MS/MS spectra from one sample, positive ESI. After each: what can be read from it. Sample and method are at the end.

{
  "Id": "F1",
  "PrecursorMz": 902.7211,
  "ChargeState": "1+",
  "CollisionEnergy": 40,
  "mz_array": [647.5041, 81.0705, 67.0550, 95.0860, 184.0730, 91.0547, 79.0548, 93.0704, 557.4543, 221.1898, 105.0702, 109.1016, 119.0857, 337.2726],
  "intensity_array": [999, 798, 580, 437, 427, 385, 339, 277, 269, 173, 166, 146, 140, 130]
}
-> Precursor ion composition C58H96NO6+; no structure assigned. tR 901 s.
Peak formulas, by exact mass: 647.5041 C43H67O4+; 221.1898 C15H25O+; 184.0730 C9H12O4+•; 119.0857 C9H11+; 109.1016 C8H13+; 105.0702 C8H9+; 95.0860 C7H11+; 93.0704 C7H9+; 91.0547 C7H7+; 81.0705 C6H9+; 79.0548 C6H7+; 67.0550 C5H7+

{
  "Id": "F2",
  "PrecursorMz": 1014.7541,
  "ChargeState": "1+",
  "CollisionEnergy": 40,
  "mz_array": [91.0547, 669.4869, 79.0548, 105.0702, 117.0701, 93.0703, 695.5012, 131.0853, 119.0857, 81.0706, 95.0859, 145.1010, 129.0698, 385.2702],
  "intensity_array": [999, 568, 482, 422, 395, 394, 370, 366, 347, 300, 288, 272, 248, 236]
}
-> Composition C67H100NO6+; not identified further. Class: Glycerolipids. tR 885 s.
Peak formulas, by exact mass: 669.4869 C45H65O4+; 145.1010 C11H13+; 131.0853 C10H11+; 129.0698 C10H9+; 119.0857 C9H11+; 117.0701 C9H9+; 105.0702 C8H9+; 95.0859 C7H11+; 93.0703 C7H9+; 91.0547 C7H7+; 81.0706 C6H9+; 79.0548 C6H7+

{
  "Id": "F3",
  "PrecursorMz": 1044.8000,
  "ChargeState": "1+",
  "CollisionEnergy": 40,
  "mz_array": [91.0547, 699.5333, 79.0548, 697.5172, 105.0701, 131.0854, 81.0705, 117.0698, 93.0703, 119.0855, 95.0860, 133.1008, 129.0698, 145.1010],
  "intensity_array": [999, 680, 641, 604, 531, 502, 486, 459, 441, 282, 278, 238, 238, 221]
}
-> Level 4: C69H106NO6+. tR 910 s.
Peak formulas, by exact mass: 699.5333 C47H71O4+; 697.5172 C47H69O4+; 145.1010 C11H13+; 133.1008 C10H13+; 131.0854 C10H11+; 129.0698 C10H9+; 119.0855 C9H11+; 117.0698 C9H9+; 105.0701 C8H9+; 95.0860 C7H11+; 93.0703 C7H9+; 91.0547 C7H7+; 81.0705 C6H9+; 79.0548 C6H7+

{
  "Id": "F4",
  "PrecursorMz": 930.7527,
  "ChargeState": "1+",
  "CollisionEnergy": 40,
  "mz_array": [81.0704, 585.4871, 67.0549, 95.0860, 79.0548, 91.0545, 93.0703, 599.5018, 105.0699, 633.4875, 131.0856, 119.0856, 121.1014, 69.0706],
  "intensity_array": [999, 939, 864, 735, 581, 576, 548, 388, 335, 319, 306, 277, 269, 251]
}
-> Composition C60H100NO6+; not identified further. tR 913 s.
Peak formulas, by exact mass: 633.4875 C42H65O4+; 585.4871 C38H65O4+; 131.0856 C10H11+; 121.1014 C9H13+; 119.0856 C9H11+; 105.0699 C8H9+; 95.0860 C7H11+; 93.0703 C7H9+; 91.0545 C7H7+; 81.0704 C6H9+; 79.0548 C6H7+; 69.0706 C5H9+; 67.0549 C5H7+

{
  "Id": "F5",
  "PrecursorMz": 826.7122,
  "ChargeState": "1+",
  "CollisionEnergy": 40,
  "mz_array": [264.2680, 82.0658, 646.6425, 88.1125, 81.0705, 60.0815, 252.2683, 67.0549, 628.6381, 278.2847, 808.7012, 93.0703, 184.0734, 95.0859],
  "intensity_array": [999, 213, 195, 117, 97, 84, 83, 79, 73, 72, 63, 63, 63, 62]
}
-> [M+H]+ of HexCer 18:1;O2/25:0, C49H95NO8 (rule-based lipid annotation). tR 866 s.
Peak formulas, by exact mass: 808.7012 C49H94NO7+ (H2O lost); 646.6425 C47H82+•; 628.6381 C43H82NO+ (C6H14O7 lost); 278.2847 C19H36N+; 264.2680 C18H34N+; 252.2683 C17H34N+; 95.0859 C7H11+; 93.0703 C7H9+; 88.1125 C5H14N+; 82.0658 C5H8N+; 81.0705 C6H9+; 67.0549 C5H7+

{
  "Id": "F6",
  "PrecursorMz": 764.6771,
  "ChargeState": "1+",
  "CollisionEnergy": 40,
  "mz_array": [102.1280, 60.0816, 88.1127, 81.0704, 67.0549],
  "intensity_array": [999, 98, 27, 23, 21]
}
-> Composition C47H90NO6+; not identified further. Class: Glycerolipids. tR 885 s.

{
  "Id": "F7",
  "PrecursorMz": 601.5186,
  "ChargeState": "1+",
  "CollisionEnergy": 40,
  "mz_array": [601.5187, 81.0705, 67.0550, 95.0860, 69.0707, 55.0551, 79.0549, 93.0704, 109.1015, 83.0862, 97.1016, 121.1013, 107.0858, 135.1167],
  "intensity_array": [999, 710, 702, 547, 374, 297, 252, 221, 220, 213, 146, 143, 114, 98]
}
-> Composition C39H69O4+; not identified further. Class: Glycerolipids. tR 928 s.
Peak formulas, by exact mass: 601.5187 precursor; 135.1167 C10H15+; 121.1013 C9H13+; 109.1015 C8H13+; 107.0858 C8H11+; 97.1016 C7H13+; 95.0860 C7H11+; 93.0704 C7H9+; 83.0862 C6H11+; 81.0705 C6H9+; 79.0549 C6H7+; 69.0707 C5H9+; 67.0550 C5H7+; 55.0551 C4H7+

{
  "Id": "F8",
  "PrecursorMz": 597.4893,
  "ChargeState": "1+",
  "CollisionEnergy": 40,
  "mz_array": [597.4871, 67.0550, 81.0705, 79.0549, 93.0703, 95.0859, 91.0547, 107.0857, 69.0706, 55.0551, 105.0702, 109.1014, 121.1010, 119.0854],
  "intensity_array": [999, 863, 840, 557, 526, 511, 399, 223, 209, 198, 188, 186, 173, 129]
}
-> Composition C39H65O4+; not identified further. tR 894 s.
Peak formulas, by exact mass: 597.4871 precursor; 121.1010 C9H13+; 119.0854 C9H11+; 109.1014 C8H13+; 107.0857 C8H11+; 105.0702 C8H9+; 95.0859 C7H11+; 93.0703 C7H9+; 91.0547 C7H7+; 81.0705 C6H9+; 79.0549 C6H7+; 69.0706 C5H9+; 67.0550 C5H7+; 55.0551 C4H7+

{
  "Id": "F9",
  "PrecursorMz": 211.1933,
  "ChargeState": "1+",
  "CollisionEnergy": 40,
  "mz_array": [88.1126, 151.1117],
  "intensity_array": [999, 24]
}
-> No confident match or formula. tR 874 s.

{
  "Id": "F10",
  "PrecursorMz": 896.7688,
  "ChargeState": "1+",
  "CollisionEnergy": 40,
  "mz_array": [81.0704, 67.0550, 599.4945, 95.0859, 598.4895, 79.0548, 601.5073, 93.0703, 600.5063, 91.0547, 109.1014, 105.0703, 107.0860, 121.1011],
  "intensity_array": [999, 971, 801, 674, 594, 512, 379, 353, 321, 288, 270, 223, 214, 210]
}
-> Composition C57H102NO6+; not identified further. Class: Glycerolipids. tR 917 s.
Peak formulas, by exact mass: 601.5073 C38H67NO4+•; 599.4945 C38H65NO4+•; 121.1011 C9H13+; 109.1014 C8H13+; 107.0860 C8H11+; 105.0703 C8H9+; 95.0859 C7H11+; 93.0703 C7H9+; 91.0547 C7H7+; 81.0704 C6H9+; 79.0548 C6H7+; 67.0550 C5H7+

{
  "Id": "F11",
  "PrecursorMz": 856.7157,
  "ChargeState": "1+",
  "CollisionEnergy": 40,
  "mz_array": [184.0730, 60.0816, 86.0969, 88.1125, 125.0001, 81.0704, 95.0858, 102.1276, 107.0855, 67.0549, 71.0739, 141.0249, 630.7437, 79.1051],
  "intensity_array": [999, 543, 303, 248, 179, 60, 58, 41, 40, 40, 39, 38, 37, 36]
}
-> Level 3: PC O-42:2 | C50H98NO7P | [M+H]+. Sum composition; the individual chains are not resolved. tR 868 s.
Peak formulas, by exact mass: 184.0730 C5H15NO4P+; 125.0001 C2H6O4P+; 107.0855 C8H11+; 102.1276 C6H16N+; 95.0858 C7H11+; 88.1125 C5H14N+; 86.0969 C5H12N+; 81.0704 C6H9+; 67.0549 C5H7+; 60.0816 C3H10N+

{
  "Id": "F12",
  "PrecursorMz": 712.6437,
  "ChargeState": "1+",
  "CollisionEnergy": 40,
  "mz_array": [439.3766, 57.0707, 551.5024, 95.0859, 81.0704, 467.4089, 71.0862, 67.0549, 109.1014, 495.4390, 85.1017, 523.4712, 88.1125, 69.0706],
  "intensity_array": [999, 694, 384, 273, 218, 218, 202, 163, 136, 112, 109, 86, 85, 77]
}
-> triacylglycerol; TG 40:0; C43H82O6; [M+NH4]+. tR 904 s.
Peak formulas, by exact mass: 551.5024 C35H67O4+ (C8H19NO2 lost); 523.4712 C33H63O4+ (C10H23NO2 lost); 467.4089 C29H55O4+; 109.1014 C8H13+; 95.0859 C7H11+; 88.1125 C5H14N+; 85.1017 C6H13+; 81.0704 C6H9+; 71.0862 C5H11+; 69.0706 C5H9+; 67.0549 C5H7+; 57.0707 C4H9+

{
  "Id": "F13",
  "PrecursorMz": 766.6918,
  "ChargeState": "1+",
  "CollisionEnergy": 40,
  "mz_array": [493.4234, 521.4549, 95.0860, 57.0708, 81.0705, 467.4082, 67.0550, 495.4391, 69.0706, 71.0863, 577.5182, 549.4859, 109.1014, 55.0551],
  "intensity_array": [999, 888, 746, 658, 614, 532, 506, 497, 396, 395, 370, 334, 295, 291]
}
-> Level 3: TG 44:1 | C47H88O6 | [M+NH4]+. Only the total of carbons and double bonds is known. tR 926 s.
Peak formulas, by exact mass: 577.5182 C37H69O4+ (C10H23NO2 lost); 109.1014 C8H13+; 95.0860 C7H11+; 81.0705 C6H9+; 71.0863 C5H11+; 69.0706 C5H9+; 67.0550 C5H7+; 57.0708 C4H9+; 55.0551 C4H7+

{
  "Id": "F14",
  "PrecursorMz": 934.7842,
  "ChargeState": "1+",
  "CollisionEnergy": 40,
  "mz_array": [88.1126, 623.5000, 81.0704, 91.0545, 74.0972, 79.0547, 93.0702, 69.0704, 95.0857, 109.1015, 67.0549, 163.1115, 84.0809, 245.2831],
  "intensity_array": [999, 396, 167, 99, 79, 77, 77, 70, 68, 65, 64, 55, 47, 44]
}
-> Composition C60H104NO6+; not identified further. tR 904 s.
Peak formulas, by exact mass: 163.1115 C11H15O+; 109.1015 C8H13+; 95.0857 C7H11+; 93.0702 C7H9+; 91.0545 C7H7+; 81.0704 C6H9+; 79.0547 C6H7+; 69.0704 C5H9+; 67.0549 C5H7+

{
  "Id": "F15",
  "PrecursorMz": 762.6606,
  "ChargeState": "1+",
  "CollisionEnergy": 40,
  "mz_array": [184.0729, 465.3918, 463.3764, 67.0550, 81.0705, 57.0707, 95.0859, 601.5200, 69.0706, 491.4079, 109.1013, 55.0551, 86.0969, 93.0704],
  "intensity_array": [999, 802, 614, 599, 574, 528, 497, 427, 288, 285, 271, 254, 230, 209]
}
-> Level 4: C47H88NO6+. tR 885 s.
Peak formulas, by exact mass: 601.5200 C39H69O4+ (C8H19NO2 lost); 184.0729 C9H12O4+•; 109.1013 C8H13+; 95.0859 C7H11+; 93.0704 C7H9+; 86.0969 C5H12N+; 81.0705 C6H9+; 69.0706 C5H9+; 67.0550 C5H7+; 57.0707 C4H9+; 55.0551 C4H7+

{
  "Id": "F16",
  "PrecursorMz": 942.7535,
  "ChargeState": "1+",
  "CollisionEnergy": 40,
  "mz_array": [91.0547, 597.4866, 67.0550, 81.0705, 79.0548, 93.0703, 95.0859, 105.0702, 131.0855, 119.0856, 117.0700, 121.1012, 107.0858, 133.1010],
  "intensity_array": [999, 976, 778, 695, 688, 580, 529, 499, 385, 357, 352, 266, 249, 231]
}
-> C61H100NO6+; most likely C61H96O6 as [M+NH4]+. No structure assigned. Class: Glycerolipids. tR 909 s.
Peak formulas, by exact mass: 597.4866 C39H65O4+; 133.1010 C10H13+; 131.0855 C10H11+; 121.1012 C9H13+; 119.0856 C9H11+; 117.0700 C9H9+; 107.0858 C8H11+; 105.0702 C8H9+; 95.0859 C7H11+; 93.0703 C7H9+; 91.0547 C7H7+; 81.0705 C6H9+; 79.0548 C6H7+; 67.0550 C5H7+

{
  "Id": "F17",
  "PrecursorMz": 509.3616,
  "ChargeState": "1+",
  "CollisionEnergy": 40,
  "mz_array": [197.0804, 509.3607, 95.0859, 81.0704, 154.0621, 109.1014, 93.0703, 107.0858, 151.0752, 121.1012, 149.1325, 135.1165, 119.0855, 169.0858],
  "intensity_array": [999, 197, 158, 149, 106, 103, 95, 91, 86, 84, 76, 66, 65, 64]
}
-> Best ion formula, uncertain: C33H49O4+. tR 889 s.
Peak formulas, by exact mass: 509.3607 precursor; 197.0804 C10H13O4+; 169.0858 C9H13O3+; 154.0621 C8H10O3+•; 151.0752 C9H11O2+; 149.1325 C11H17+; 135.1165 C10H15+; 121.1012 C9H13+; 119.0855 C9H11+; 109.1014 C8H13+; 107.0858 C8H11+; 95.0859 C7H11+; 93.0703 C7H9+; 81.0704 C6H9+

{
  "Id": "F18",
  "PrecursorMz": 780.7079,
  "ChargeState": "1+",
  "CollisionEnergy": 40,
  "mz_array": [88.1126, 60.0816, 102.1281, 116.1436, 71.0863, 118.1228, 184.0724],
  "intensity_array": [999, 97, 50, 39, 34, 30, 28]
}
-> Composition C48H94NO6+; not identified further. Class: Glycerolipids. tR 883 s.

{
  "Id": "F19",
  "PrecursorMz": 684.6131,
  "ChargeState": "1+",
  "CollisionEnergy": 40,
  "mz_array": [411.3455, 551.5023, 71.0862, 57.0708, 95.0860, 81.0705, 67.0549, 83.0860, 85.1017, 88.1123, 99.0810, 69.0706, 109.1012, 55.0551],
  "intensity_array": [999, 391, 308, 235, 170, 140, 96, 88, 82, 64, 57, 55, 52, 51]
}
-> Level 3: TG 38:0 | C41H78O6 | [M+NH4]+. Only the total of carbons and double bonds is known. tR 882 s.
Peak formulas, by exact mass: 551.5023 C35H67O4+ (C6H15NO2 lost); 109.1012 C8H13+; 99.0810 C6H11O+; 95.0860 C7H11+; 88.1123 C5H14N+; 85.1017 C6H13+; 83.0860 C6H11+; 81.0705 C6H9+; 71.0862 C5H11+; 69.0706 C5H9+; 67.0549 C5H7+; 57.0708 C4H9+; 55.0551 C4H7+

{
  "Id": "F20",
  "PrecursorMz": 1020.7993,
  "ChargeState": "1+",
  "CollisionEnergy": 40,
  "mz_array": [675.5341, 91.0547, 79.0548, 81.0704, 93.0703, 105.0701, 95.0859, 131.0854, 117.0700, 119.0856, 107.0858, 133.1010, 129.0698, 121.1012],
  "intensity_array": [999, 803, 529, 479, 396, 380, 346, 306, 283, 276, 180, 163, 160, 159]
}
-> C67H106NO6+; most likely C67H102O6 as [M+NH4]+. No structure assigned. tR 925 s.
Peak formulas, by exact mass: 675.5341 C45H71O4+; 133.1010 C10H13+; 131.0854 C10H11+; 129.0698 C10H9+; 121.1012 C9H13+; 119.0856 C9H11+; 117.0700 C9H9+; 107.0858 C8H11+; 105.0701 C8H9+; 95.0859 C7H11+; 93.0703 C7H9+; 91.0547 C7H7+; 81.0704 C6H9+; 79.0548 C6H7+

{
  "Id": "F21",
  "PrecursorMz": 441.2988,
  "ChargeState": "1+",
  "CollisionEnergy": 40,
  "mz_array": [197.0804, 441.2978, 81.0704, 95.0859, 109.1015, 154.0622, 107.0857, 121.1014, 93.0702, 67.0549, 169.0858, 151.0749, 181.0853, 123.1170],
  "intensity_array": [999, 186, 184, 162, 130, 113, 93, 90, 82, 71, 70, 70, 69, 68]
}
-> Best ion formula, uncertain: C28H41O4+. tR 889 s.
Peak formulas, by exact mass: 441.2978 precursor; 197.0804 C10H13O4+; 169.0858 C9H13O3+; 154.0622 C8H10O3+•; 151.0749 C9H11O2+; 123.1170 C9H15+; 121.1014 C9H13+; 109.1015 C8H13+; 107.0857 C8H11+; 95.0859 C7H11+; 93.0702 C7H9+; 81.0704 C6H9+; 67.0549 C5H7+

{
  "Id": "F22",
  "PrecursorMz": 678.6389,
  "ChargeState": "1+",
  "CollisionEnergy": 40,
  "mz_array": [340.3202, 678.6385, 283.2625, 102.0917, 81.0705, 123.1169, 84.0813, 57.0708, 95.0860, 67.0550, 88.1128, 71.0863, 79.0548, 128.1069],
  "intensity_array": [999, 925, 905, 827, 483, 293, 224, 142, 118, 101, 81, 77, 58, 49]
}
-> Level 4: C43H84NO4+. tR 929 s.
Peak formulas, by exact mass: 678.6385 precursor; 340.3202 C21H42NO2+; 283.2625 C18H35O2+; 123.1169 C9H15+; 95.0860 C7H11+; 81.0705 C6H9+; 79.0548 C6H7+; 71.0863 C5H11+; 67.0550 C5H7+; 57.0708 C4H9+

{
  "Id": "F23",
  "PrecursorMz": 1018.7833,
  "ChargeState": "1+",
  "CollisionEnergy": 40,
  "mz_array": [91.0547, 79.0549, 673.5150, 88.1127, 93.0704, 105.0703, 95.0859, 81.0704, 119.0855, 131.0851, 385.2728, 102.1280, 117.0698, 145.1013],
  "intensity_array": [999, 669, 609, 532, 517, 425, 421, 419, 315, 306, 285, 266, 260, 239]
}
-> Composition C67H104NO6+; not identified further. Class: Glycerolipids. tR 918 s.
Peak formulas, by exact mass: 385.2728 C25H37O3+; 145.1013 C11H13+; 131.0851 C10H11+; 119.0855 C9H11+; 117.0698 C9H9+; 105.0703 C8H9+; 95.0859 C7H11+; 93.0704 C7H9+; 91.0547 C7H7+; 81.0704 C6H9+; 79.0549 C6H7+

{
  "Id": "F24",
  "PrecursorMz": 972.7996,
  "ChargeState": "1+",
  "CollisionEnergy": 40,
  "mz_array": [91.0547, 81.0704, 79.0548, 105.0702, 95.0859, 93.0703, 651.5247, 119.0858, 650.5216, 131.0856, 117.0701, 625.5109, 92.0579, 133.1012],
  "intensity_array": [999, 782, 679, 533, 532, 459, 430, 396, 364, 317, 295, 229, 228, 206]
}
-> Composition C61H107NNaO6+; not identified further. Another ion of the same compound would help confirm this. tR 922 s.
Peak formulas, by exact mass: 625.5109 C40H67NO4+•; 133.1012 C10H13+; 131.0856 C10H11+; 119.0858 C9H11+; 117.0701 C9H9+; 105.0702 C8H9+; 95.0859 C7H11+; 93.0703 C7H9+; 91.0547 C7H7+; 81.0704 C6H9+; 79.0548 C6H7+

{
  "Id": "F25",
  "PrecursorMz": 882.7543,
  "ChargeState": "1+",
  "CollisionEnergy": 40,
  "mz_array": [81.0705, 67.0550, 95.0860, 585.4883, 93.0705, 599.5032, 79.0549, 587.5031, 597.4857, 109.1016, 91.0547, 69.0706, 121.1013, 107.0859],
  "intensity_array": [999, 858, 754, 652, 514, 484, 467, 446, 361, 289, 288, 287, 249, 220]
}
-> Best ion formula, uncertain: C56H100NO6+. tR 929 s.
Peak formulas, by exact mass: 599.5032 C39H67O4+; 587.5031 C38H67O4+; 585.4883 C38H65O4+; 121.1013 C9H13+; 109.1016 C8H13+; 107.0859 C8H11+; 95.0860 C7H11+; 93.0705 C7H9+; 91.0547 C7H7+; 81.0705 C6H9+; 79.0549 C6H7+; 69.0706 C5H9+; 67.0550 C5H7+

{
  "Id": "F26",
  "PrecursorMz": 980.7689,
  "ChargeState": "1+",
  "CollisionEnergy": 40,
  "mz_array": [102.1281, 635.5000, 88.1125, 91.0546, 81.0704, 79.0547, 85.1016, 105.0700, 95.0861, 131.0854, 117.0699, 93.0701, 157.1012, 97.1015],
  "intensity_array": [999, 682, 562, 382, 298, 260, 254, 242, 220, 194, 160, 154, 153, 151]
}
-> Composition C64H102NO6+; not identified further. Class: Glycerolipids. tR 917 s.
Peak formulas, by exact mass: 157.1012 C12H13+; 131.0854 C10H11+; 117.0699 C9H9+; 105.0700 C8H9+; 97.1015 C7H13+; 95.0861 C7H11+; 93.0701 C7H9+; 91.0546 C7H7+; 85.1016 C6H13+; 81.0704 C6H9+; 79.0547 C6H7+

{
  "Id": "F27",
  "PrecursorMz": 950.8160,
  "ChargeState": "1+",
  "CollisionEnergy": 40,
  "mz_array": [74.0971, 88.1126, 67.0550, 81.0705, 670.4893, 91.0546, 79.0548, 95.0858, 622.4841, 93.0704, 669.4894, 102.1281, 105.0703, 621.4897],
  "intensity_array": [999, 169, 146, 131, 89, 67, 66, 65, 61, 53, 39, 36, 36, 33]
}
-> Composition C61H108NO6+; not identified further. Class: Glycerolipids. tR 921 s.
Peak formulas, by exact mass: 622.4841 C40H64NO4+; 95.0858 C7H11+; 93.0704 C7H9+; 91.0546 C7H7+; 81.0705 C6H9+; 79.0548 C6H7+; 67.0550 C5H7+

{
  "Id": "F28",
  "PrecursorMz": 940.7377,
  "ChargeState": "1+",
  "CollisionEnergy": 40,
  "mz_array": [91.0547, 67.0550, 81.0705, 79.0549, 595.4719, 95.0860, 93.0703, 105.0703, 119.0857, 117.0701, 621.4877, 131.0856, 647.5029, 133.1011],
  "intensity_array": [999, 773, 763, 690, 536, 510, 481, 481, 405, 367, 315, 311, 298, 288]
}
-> Composition C61H98NO6+; not identified further. Class: Glycerolipids. tR 893 s.
Peak formulas, by exact mass: 647.5029 C43H67O4+; 621.4877 C41H65O4+; 595.4719 C39H63O4+; 133.1011 C10H13+; 131.0856 C10H11+; 119.0857 C9H11+; 117.0701 C9H9+; 105.0703 C8H9+; 95.0860 C7H11+; 93.0703 C7H9+; 91.0547 C7H7+; 81.0705 C6H9+; 79.0549 C6H7+; 67.0550 C5H7+

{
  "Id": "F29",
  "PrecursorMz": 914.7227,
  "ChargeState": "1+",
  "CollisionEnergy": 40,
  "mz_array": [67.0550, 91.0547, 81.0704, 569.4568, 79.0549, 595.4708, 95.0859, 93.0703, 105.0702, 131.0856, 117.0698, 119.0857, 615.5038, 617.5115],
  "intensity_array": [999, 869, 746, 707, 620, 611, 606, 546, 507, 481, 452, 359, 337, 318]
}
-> Composition C59H96NO6+; not identified further. Class: Glycerolipids. tR 896 s.
Peak formulas, by exact mass: 595.4708 C39H63O4+; 569.4568 C37H61O4+; 131.0856 C10H11+; 119.0857 C9H11+; 117.0698 C9H9+; 105.0702 C8H9+; 95.0859 C7H11+; 93.0703 C7H9+; 91.0547 C7H7+; 81.0704 C6H9+; 79.0549 C6H7+; 67.0550 C5H7+

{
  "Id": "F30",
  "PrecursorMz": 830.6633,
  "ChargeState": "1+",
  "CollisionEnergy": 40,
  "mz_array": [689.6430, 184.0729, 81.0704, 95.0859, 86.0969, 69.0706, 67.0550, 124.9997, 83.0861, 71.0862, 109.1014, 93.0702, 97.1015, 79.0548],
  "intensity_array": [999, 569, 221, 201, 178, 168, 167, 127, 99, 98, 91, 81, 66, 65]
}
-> Composition C47H93NO8P+; not identified further. Class: Glycerophospholipids. tR 879 s.
Peak formulas, by exact mass: 689.6430 C45H85O4+ (C2H8NO4P lost); 184.0729 C5H15NO4P+; 124.9997 C2H6O4P+; 109.1014 C8H13+; 97.1015 C7H13+; 95.0859 C7H11+; 93.0702 C7H9+; 86.0969 C5H12N+; 83.0861 C6H11+; 81.0704 C6H9+; 79.0548 C6H7+; 71.0862 C5H11+; 69.0706 C5H9+; 67.0550 C5H7+

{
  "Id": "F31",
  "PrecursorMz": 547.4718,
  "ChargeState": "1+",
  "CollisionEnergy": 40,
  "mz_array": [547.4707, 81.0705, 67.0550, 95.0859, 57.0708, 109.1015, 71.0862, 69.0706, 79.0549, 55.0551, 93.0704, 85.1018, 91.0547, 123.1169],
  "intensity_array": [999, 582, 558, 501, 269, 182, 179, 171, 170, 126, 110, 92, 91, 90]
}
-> Composition C35H63O4+; not identified further. Class: Glycerolipids. tR 897 s.
Peak formulas, by exact mass: 547.4707 precursor; 123.1169 C9H15+; 109.1015 C8H13+; 95.0859 C7H11+; 93.0704 C7H9+; 91.0547 C7H7+; 85.1018 C6H13+; 81.0705 C6H9+; 79.0549 C6H7+; 71.0862 C5H11+; 69.0706 C5H9+; 67.0550 C5H7+; 57.0708 C4H9+; 55.0551 C4H7+

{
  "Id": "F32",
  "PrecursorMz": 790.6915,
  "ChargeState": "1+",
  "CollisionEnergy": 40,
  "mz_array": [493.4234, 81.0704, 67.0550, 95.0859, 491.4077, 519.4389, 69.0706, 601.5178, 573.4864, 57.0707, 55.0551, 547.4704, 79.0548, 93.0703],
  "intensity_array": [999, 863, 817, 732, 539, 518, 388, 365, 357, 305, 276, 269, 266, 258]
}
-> [M+NH4]+ of TG 46:3, C49H88O6 (rule-based lipid annotation). Only the total of carbons and double bonds is known. tR 907 s.
Peak formulas, by exact mass: 601.5178 C39H69O4+ (C10H23NO2 lost); 573.4864 C37H65O4+; 95.0859 C7H11+; 93.0703 C7H9+; 81.0704 C6H9+; 79.0548 C6H7+; 69.0706 C5H9+; 67.0550 C5H7+; 57.0707 C4H9+; 55.0551 C4H7+

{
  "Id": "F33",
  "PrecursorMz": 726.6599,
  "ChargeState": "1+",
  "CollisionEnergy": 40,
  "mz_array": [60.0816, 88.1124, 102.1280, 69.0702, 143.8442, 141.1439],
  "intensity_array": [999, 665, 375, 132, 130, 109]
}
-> Composition C44H88NO6+; not identified further. tR 883 s.
Peak formulas, by exact mass: 69.0702 C5H9+

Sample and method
Sample origin: Mus musculus
Instrument: Thermo Q Exactive Plus Orbitrap
Time: 2 weeks post-surgery
Treatment: transverse aortic constriction
Genotype: Fgf21 floxed control (wild type)
Material: heart
Method: positive ion mode, reversed phase C18
This injection: sample source: Heart
Data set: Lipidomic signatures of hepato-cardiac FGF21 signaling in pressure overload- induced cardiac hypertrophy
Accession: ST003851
